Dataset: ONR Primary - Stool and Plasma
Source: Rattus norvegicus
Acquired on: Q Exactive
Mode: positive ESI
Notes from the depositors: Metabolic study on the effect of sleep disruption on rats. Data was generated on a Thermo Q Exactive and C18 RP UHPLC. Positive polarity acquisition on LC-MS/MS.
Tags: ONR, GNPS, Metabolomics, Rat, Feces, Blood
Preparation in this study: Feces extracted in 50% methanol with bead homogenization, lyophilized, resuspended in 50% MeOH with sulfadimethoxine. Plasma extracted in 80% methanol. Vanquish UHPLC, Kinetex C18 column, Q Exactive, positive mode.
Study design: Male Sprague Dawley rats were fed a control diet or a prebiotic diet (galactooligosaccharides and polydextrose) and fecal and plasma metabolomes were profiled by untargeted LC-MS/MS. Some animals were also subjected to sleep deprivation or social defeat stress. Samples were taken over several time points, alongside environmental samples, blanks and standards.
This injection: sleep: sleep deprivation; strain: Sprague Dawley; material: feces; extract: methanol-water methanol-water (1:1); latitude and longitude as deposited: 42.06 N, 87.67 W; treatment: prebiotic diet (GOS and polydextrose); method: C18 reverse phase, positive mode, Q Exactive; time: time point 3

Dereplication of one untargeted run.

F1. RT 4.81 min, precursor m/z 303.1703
77.971 0.05
109.101 0.08 (C8H13+)
121.101 0.06 (C9H13+)
124.076 0.23 (C7H10NO+)
155.956 0.06
180.102 1.00 (C10H14NO2+)
256.133 0.06
287.936 0.07
303.170 0.65 (precursor)
Likely formula C17H22N2O3 ([M+H]+, ion C17H23N2O3+).

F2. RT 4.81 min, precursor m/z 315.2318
60.045 0.03
79.075 0.04
81.070 0.07 (C6H9+)
92.075 0.04
93.070 0.05 (C7H9+)
95.086 0.06 (C7H11+)
105.070 0.09 (C8H9+)
107.086 0.13 (C8H11+)
109.101 0.08 (C8H13+)
119.086 0.07 (C9H11+)
131.084 0.05
133.101 0.07 (C10H13+)
135.116 0.05 (C10H15+)
145.100 0.05 (C11H13+)
147.116 0.14 (C11H15+)
149.132 0.04 (C11H17+)
157.101 0.06 (C12H13+)
159.117 0.08 (C12H15+)
173.134 0.05 (C13H17+)
175.111 0.21 (C12H15O+)
185.133 0.05 (C14H17+)
189.126 0.05
239.283 0.04
252.268 0.10
253.194 0.09
255.211 0.09 (C19H27+)
270.279 0.10
279.211 0.10 (C21H27+)
290.722 0.04
297.220 0.21
315.231 1.00 (precursor)
Ion formula C21H31O2+; adduct and structure open.
Structure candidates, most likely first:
0.30 Alfaxalone, CC(=O)C1CCC2C3CCC4CC(O)CCC4(C)C3C(=O)CC12C as [M+H-H2O]+
0.11 16-Dehydropregnenolone, CC(=O)C1=CCC2C3CC=C4CC(O)CCC4(C)C3CCC12C as [M+H]+
0.10 21-Hydroxypregnenolone, CC12CCC(O)CC1=CCC1C2CCC2(C)C(C(=O)CO)CCC12 as [M+H-H2O]+
0.06 CC12CC(=O)C3C(CCC4CC(O)CCC43C)C1CCC2=CCO as [M+H-H2O]+
0.06 3alpha,20alpha,21-Trihydroxy-5beta-pregnane-11-one, CC12CC(=O)C3C(CCC4CC(O)CCC43C)C1CCC2C(O)CO as [M+H-2H2O]+
0.37 not listed

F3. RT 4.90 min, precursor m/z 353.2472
81.070 0.07 (C6H9+)
85.065 0.03 (C5H9O+)
93.070 0.05 (C7H9+)
95.086 0.08 (C7H11+)
105.070 0.05 (C8H9+)
107.086 0.07 (C8H11+)
109.101 0.04 (C8H13+)
119.086 0.06 (C9H11+)
121.101 0.05 (C9H13+)
123.080 0.04 (C8H11O+)
131.086 0.05 (C10H11+)
133.101 0.06 (C10H13+)
135.116 0.03 (C10H15+)
143.085 0.06 (C11H11+)
145.101 0.10 (C11H13+)
147.117 0.05 (C11H15+)
157.101 0.16 (C12H13+)
159.117 0.15 (C12H15+)
169.101 0.05 (C13H13+)
171.117 0.08 (C13H15+)
173.133 0.06 (C13H17+)
175.112 0.04 (C12H15O+)
183.117 0.06 (C14H15+)
185.132 0.06 (C14H17+)
197.132 0.09 (C15H17+)
199.148 0.05 (C15H19+)
211.148 0.12 (C16H19+)
213.164 0.04 (C16H21+)
223.147 0.04
225.163 0.06 (C17H21+)
241.159 0.04 (C17H21O+)
307.243 0.04 (C23H31+)
317.226 0.06 (C24H29+)
335.237 0.34 (C24H31O+)
336.239 0.04
353.248 1.00 (precursor)
Ion formula C24H33O2+; adduct and structure open. Class: Steroids and steroid derivatives. May be an in-source fragment.

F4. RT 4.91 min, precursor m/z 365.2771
76.889 0.02
81.071 0.02
95.086 0.02
100.914 0.02
104.071 0.02
124.878 0.02
126.053 0.54 (C4H9NNaO2+)
240.232 0.33 (C15H30NO+)
241.237 0.03
262.214 0.43 (C15H29NNaO+)
263.217 0.03
307.236 0.03 (C16H32N2NaO2+)
307.272 0.58 (C17H36N2NaO+)
308.273 0.03
343.156 0.04
361.169 0.10
365.277 1.00 (precursor)
[M+Na]+ of C19H38N2O3: Lauramidopropyl betaine, CCCCCCCCCCCC(=O)NCCC[N+](C)(C)CC(=O)[O-], or an isomer much like it.
Structure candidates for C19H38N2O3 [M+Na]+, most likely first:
0.93 Lauramidopropyl betaine, CCCCCCCCCCCC(=O)NCCC[N+](C)(C)CC(=O)[O-]
0.07 not listed

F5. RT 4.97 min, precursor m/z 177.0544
58.066 0.03
79.054 0.02
81.070 0.04
82.074 0.03
91.055 0.04
93.071 0.02
95.086 0.05
107.086 0.05
119.049 0.10 (C8H7O+)
121.029 0.04
121.101 0.06
123.913 0.02
135.117 0.02
145.028 0.03
149.023 1.00 (C8H5O3+)
149.095 0.02
150.027 0.04
177.055 0.03 (precursor)
Ion formula C10H9O3+; adduct and structure open.
Structure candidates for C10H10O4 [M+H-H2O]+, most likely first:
0.19 Monoethyl phthalate, CCOC(=O)c1ccccc1C(=O)O
0.81 not listed
